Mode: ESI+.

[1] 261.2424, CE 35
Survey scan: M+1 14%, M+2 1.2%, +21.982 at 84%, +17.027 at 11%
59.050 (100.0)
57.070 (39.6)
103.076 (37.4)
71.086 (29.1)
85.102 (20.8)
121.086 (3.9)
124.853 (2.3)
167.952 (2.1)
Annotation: Likely formula C15H32O3 ([M+H]+, ion C15H33O3+). Class: Organooxygen compounds. RT = 11.8 min.
Peak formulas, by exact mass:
- 57.070: C4H9+
- 59.050: C3H7O+
- 71.086: C5H11+
- 85.102: C6H13+
- 103.076: C5H11O2+
Possible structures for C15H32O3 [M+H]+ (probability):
- 1-[2-(2-methoxyethoxy)ethoxy]decane, CCCCCCCCCCOCCOCCOC 0.45
- not listed 0.55

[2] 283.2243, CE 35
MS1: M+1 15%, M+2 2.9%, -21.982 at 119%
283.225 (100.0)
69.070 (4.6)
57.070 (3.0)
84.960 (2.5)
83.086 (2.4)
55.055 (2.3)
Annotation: Likely formula C15H32O3 ([M+Na]+, ion C15H32NaO3+). Class: Organooxygen compounds. Another ion of the same compound would help confirm this. RT = 11.8 min.
Peak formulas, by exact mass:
- 55.055: C4H7+
- 57.070: C4H9+
- 69.070: C5H9+
- 83.086: C6H11+
- 283.225: C15H32NaO3+ (precursor)

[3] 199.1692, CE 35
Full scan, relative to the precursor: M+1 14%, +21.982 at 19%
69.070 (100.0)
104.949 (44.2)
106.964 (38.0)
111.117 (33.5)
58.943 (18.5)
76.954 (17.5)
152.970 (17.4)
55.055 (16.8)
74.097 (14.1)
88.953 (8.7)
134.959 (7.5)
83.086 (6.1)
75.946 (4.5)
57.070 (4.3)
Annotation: Composition C12H23O2+; not identified further. RT = 11.8 min.
Peak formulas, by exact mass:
- 55.055: C4H7+
- 57.070: C4H9+
- 69.070: C5H9+
- 83.086: C6H11+
- 111.117: C8H15+ (loss of C4H8O2)

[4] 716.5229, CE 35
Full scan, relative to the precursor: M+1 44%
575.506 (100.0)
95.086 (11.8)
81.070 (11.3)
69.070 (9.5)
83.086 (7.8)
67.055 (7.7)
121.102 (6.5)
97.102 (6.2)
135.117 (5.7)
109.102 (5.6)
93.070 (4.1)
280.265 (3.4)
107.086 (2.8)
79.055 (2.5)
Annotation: phosphatidylethanolamine; PE 34:2; C39H74NO8P; [M+H]+. RT = 11.8 min.
Peak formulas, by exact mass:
- 67.055: C5H7+
- 69.070: C5H9+
- 81.070: C6H9+
- 83.086: C6H11+
- 93.070: C7H9+
- 95.086: C7H11+
- 97.102: C7H13+
- 109.102: C8H13+
- 121.102: C9H13+
- 135.117: C10H15+
- 575.506: C37H67O4+

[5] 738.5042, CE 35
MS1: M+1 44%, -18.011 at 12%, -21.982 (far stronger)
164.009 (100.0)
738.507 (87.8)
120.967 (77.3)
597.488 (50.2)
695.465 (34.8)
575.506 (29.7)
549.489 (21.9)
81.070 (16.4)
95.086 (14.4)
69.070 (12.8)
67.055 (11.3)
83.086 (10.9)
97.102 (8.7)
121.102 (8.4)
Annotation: Likely formula C39H74NO8P ([M+Na]+, ion C39H74NNaO8P+). Class: Glycerophospholipids. RT = 11.8 min.
Peak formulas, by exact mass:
- 67.055: C5H7+
- 69.070: C5H9+
- 81.070: C6H9+
- 83.086: C6H11+
- 95.086: C7H11+
- 97.102: C7H13+
- 121.102: C9H13+
- 164.009: C2H8NNaO4P+
- 575.506: C37H67O4+
- 597.488: C37H66NaO4+
- 695.465: C37H69NaO8P+ (loss of C2H5N)
- 738.507: C39H74NNaO8P+ (precursor)

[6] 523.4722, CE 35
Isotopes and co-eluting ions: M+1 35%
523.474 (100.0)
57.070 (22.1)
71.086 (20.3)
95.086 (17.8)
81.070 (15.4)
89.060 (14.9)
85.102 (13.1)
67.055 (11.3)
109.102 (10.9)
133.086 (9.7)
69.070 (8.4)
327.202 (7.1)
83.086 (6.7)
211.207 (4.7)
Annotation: Likely formula C33H64O5 ([M+H-H2O]+, ion C33H63O4+). Class: Glycerolipids. RT = 11.8 min.
Peak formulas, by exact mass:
- 57.070: C4H9+
- 67.055: C5H7+
- 69.070: C5H9+
- 71.086: C5H11+
- 81.070: C6H9+
- 83.086: C6H11+
- 85.102: C6H13+
- 95.086: C7H11+
- 109.102: C8H13+
- 211.207: C14H27O+
- 523.474: C33H63O4+ (precursor)

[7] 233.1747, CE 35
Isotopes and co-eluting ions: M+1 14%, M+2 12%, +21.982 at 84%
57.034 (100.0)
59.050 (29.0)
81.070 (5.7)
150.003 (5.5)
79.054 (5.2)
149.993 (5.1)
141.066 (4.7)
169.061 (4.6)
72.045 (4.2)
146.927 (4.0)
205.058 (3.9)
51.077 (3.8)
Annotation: Composition C12H25O4+; not identified further. RT = 11.8 min.
Peak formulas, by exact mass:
- 57.034: C3H5O+
- 59.050: C3H7O+
- 79.054: C6H7+
- 81.070: C6H9+
Possible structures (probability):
- C=CCOCC(C)OCC(C)OCC(C)O as [M+H]+ 0.05
- Tetrapropylene glycol, CC(O)COC(C)COC(C)COC(C)CO as [M+H-H2O]+ 0.05
- not listed 0.90

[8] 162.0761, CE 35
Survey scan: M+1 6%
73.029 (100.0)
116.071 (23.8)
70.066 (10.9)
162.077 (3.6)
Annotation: Composition C6H12NO4+; not identified further. RT = 11.8 min.
Peak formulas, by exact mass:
- 70.066: C4H8N+ (loss of C2H4O4)
- 73.029: C3H5O2+ (loss of C3H7NO2)
- 116.071: C5H10NO2+ (loss of CH2O2)
- 162.077: C6H12NO4+ (precursor)

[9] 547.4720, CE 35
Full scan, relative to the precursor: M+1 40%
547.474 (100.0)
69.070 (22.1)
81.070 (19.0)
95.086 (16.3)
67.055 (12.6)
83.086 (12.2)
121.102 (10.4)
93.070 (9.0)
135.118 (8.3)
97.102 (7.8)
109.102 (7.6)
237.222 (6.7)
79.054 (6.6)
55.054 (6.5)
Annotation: Composition C35H63O4+; not identified further. Class: Glycerolipids. RT = 11.9 min.
Peak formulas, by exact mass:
- 55.054: C4H7+
- 67.055: C5H7+
- 69.070: C5H9+
- 79.054: C6H7+
- 81.070: C6H9+
- 83.086: C6H11+
- 93.070: C7H9+
- 95.086: C7H11+
- 97.102: C7H13+
- 109.102: C8H13+
- 121.102: C9H13+
- 135.118: C10H15+
- 237.222: C16H29O+
- 547.474: C35H63O4+ (precursor)

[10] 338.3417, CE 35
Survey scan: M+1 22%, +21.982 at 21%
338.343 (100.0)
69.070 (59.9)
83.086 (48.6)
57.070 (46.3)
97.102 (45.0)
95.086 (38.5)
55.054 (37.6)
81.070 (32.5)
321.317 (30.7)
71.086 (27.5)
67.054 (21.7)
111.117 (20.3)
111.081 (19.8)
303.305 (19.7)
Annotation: C22H43NO, [M+H]+: FA 22:1 amide or an isomer (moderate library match). The chain is known only by its carbons and double bonds. Compound class: fatty acid amide. RT = 11.9 min.
Peak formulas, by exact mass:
- 55.054: C4H7+
- 57.070: C4H9+
- 67.054: C5H7+
- 69.070: C5H9+
- 71.086: C5H11+
- 81.070: C6H9+
- 83.086: C6H11+
- 95.086: C7H11+
- 97.102: C7H13+
- 111.081: C7H11O+
- 111.117: C8H15+
- 303.305: C22H39+ (loss of H2O + NH3)
- 321.317: C22H41O+ (loss of NH3)
- 338.343: C22H44NO+ (precursor)

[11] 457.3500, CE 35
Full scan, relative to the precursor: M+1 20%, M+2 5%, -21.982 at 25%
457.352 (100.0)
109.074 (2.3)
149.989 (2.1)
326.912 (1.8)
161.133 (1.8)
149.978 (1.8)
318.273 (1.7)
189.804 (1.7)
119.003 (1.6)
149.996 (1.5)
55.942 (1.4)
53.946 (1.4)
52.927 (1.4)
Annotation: Unassigned. RT = 11.9 min

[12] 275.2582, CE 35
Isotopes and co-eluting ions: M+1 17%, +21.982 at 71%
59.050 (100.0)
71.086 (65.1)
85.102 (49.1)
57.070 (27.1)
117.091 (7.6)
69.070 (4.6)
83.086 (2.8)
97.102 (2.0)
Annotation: Likely formula C16H34O3 ([M+H]+, ion C16H35O3+). RT = 11.9 min.
Peak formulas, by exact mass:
- 57.070: C4H9+
- 59.050: C3H7O+
- 69.070: C5H9+
- 71.086: C5H11+
- 85.102: C6H13+
- 117.091: C6H13O2+
Possible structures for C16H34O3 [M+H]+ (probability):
- 1-(1-decoxypropan-2-yloxy)propan-2-ol, CCCCCCCCCCOCC(C)OCC(C)O 0.11
- CC(C)CCCC(C)CCOCC(C)OCC(C)O (in silico) 0.08
- not listed 0.81

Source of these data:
Organism: Vibrio cholerae
Acquired on: Thermo Fusion Orbitrap
Study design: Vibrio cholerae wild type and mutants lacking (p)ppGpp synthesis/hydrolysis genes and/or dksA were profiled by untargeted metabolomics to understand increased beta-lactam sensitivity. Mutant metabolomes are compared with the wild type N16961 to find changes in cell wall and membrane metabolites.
Method: rp pos
Material: bacterial cells
Strain: N16961 background
This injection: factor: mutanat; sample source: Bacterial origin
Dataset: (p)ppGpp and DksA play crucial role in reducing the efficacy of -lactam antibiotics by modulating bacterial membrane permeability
